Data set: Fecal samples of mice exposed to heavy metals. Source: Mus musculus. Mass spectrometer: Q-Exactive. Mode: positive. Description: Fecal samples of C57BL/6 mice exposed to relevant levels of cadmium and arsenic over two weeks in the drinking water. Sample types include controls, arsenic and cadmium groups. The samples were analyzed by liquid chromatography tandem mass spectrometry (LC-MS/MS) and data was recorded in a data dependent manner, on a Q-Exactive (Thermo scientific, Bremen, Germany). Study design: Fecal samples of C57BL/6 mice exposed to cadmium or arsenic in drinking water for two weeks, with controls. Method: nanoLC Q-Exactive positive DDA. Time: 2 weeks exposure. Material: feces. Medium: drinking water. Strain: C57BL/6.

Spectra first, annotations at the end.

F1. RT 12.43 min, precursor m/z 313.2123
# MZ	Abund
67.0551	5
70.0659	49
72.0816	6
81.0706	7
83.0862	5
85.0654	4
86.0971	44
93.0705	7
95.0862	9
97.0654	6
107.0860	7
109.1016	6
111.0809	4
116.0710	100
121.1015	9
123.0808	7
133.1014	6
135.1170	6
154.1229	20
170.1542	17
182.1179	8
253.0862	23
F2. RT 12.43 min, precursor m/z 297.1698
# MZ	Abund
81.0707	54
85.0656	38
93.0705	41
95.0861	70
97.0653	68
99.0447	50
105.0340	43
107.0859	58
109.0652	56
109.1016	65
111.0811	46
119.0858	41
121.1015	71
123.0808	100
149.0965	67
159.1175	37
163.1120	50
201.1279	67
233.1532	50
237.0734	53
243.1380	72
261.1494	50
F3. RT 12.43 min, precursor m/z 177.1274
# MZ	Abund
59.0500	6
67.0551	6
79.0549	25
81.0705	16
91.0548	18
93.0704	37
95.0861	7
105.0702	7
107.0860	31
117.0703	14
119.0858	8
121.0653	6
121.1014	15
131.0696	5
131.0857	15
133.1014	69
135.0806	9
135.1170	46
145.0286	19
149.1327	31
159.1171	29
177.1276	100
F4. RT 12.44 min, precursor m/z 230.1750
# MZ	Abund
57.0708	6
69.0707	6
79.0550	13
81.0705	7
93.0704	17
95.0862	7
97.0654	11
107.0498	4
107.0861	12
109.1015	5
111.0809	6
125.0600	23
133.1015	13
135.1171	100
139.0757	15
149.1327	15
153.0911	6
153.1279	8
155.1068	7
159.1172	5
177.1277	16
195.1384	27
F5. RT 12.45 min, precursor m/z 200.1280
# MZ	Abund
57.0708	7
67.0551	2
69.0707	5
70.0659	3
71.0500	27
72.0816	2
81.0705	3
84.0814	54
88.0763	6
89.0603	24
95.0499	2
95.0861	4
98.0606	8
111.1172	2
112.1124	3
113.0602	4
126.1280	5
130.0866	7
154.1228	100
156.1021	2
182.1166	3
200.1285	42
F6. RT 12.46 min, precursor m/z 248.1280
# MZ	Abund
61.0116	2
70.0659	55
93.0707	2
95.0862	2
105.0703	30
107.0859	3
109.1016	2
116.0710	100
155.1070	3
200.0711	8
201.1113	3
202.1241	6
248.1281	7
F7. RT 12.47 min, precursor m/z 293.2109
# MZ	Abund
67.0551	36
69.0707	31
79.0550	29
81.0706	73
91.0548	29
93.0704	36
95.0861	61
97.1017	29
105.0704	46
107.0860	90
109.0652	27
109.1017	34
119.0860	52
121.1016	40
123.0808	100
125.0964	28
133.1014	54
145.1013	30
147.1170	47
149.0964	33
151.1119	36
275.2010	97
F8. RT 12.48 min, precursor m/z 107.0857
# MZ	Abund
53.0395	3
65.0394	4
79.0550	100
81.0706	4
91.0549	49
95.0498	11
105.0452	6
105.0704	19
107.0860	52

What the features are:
F1 (313.2123): Ion C16H29N2O4+, likely [M+H]+ of C16H28N2O4; structure open.
Annotated peaks: 67.0551: C5H7+; 70.0659: C4H8N+; 72.0816: C4H10N+; 81.0706: C6H9+; 83.0862: C6H11+; 85.0654: C5H9O+; 86.0971: C5H12N+; 93.0705: C7H9+; 95.0862: C7H11+; 97.0654: C6H9O+; 107.0860: C8H11+; 109.1016: C8H13+; 111.0809: C7H11O+; 116.0710: C5H10NO2+; 121.1015: C9H13+; 123.0808: C8H11O+; 133.1014: C10H13+; 135.1170: C10H15+; 154.1229: C9H16NO+; 170.1542: C10H20NO+; 182.1179: C10H16NO2+
F2 (297.1698): The ion is C16H25O5+.
Annotated peaks: 81.0707: C6H9+; 85.0656: C5H9O+; 93.0705: C7H9+; 95.0861: C7H11+; 97.0653: C6H9O+; 99.0447: C5H7O2+; 105.0340: C7H5O+; 107.0859: C8H11+; 109.0652: C7H9O+; 109.1016: C8H13+; 111.0811: C7H11O+; 119.0858: C9H11+; 121.1015: C9H13+; 123.0808: C8H11O+; 149.0965: C10H13O+; 159.1175: C12H15+; 163.1120: C11H15O+; 201.1279: C14H17O+ loss of C2H8O4; 233.1532: C15H21O2+ loss of CH2O2 + H2O; 243.1380: C16H19O2+ loss of 3 H2O; 261.1494: C16H21O3+ loss of 2 H2O
F3 (177.1274): The ion is C12H17O+.
Annotated peaks: 59.0500: C3H7O+; 67.0551: C5H7+; 79.0549: C6H7+ loss of C6H10O; 81.0705: C6H9+ loss of C6H8O; 91.0548: C7H7+ loss of C5H10O; 93.0704: C7H9+ loss of C5H8O; 95.0861: C7H11+ loss of C5H6O; 105.0702: C8H9+ loss of C4H8O; 107.0860: C8H11+ loss of C4H6O; 117.0703: C9H9+ loss of C3H8O; 119.0858: C9H11+ loss of C3H6O; 121.0653: C8H9O+ loss of C4H8; 121.1014: C9H13+ loss of C3H4O; 131.0857: C10H11+ loss of C2H6O; 133.1014: C10H13+ loss of C2H4O; 135.0806: C9H11O+ loss of C3H6; 135.1170: C10H15+ loss of C2H2O; 149.1327: C11H17+ loss of CO; 159.1171: C12H15+ loss of H2O; 177.1276: precursor
F4 (230.1750): Ion C12H24NO3+, likely [M+NH4]+ of C12H20O3; structure open.
Ranked candidates for C12H20O3 [M+NH4]+: 33% Dihydrojasmonic Acid, CCCCCC1C(=O)CCC1CC(=O)O; 67% not listed
Annotated peaks: 57.0708: C4H9+; 69.0707: C5H9+; 79.0550: C6H7+; 81.0705: C6H9+; 93.0704: C7H9+; 95.0862: C7H11+; 97.0654: C6H9O+; 107.0498: C7H7O+; 107.0861: C8H11+; 109.1015: C8H13+; 111.0809: C7H11O+; 125.0600: C7H9O2+; 133.1015: C10H13+ loss of C2H11NO3; 135.1171: C10H15+ loss of C2H9NO3; 149.1327: C11H17+ loss of CH7NO3; 153.0911: C9H13O2+ loss of C3H11NO; 153.1279: C10H17O+ loss of C2H7NO2; 155.1068: C9H15O2+ loss of C3H9NO; 159.1172: C12H15+ loss of H9NO3; 177.1277: C12H17O+ loss of 2 H2O + NH3; 195.1384: C12H19O2+ loss of H2O + NH3
F5 (200.1280): The ion is C10H18NO3+. Estimated probability 1.00.
Ranked candidates for C10H17NO3 [M+H]+: 16% CC(C)CC1=NC(C)(C(C)O)OC1=O; 84% not listed
Annotated peaks: 57.0708: C4H9+; 69.0707: C5H9+; 71.0500: C4H7O+; 84.0814: C5H10N+; 88.0763: C4H10NO+; 89.0603: C4H9O2+; 95.0861: C7H11+; 98.0606: C5H8NO+; 126.1280: C8H16N+ loss of C2H2O3; 130.0866: C6H12NO2+ loss of C4H6O; 154.1228: C9H16NO+ loss of CH2O2; 200.1285: precursor
F6 (248.1280): [M+H]+ of C14H17NO3; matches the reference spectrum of O=C(O)C1CCCN1C(=O)CCc1ccccc1.
Annotated peaks: 70.0659: C4H8N+ pyrrolinium (proline/pyrrolidine immonium); 105.0703: C8H9+ (*CCc1ccccc1); 116.0710: C5H10NO2+ (*N1CCCC1C(=O)O); 202.1241: C13H16NO+ loss of CH2O2; 248.1281: precursor
F7 (293.2109): The ion is C18H29O3+. Class: Fatty Acyls. Estimated probability 1.00.
Annotated peaks: 67.0551: C5H7+; 69.0707: C5H9+; 79.0550: C6H7+; 81.0706: C6H9+; 91.0548: C7H7+; 93.0704: C7H9+; 95.0861: C7H11+; 97.1017: C7H13+; 105.0704: C8H9+; 107.0860: C8H11+; 109.0652: C7H9O+; 109.1017: C8H13+; 119.0860: C9H11+; 121.1016: C9H13+; 123.0808: C8H11O+; 125.0964: C8H13O+; 133.1014: C10H13+; 145.1013: C11H13+; 147.1170: C11H15+; 149.0964: C10H13O+; 151.1119: C10H15O+; 275.2010: C18H27O2+ loss of H2O
F8 (107.0857): Best ion formula, uncertain: C8H11+. May be an in-source fragment. Estimated probability 0.82.
Annotated peaks: 65.0394: C5H5+ loss of C3H6; 79.0550: C6H7+ loss of C2H4; 81.0706: C6H9+ loss of C2H2; 91.0549: C7H7+ loss of CH4; 107.0860: precursor
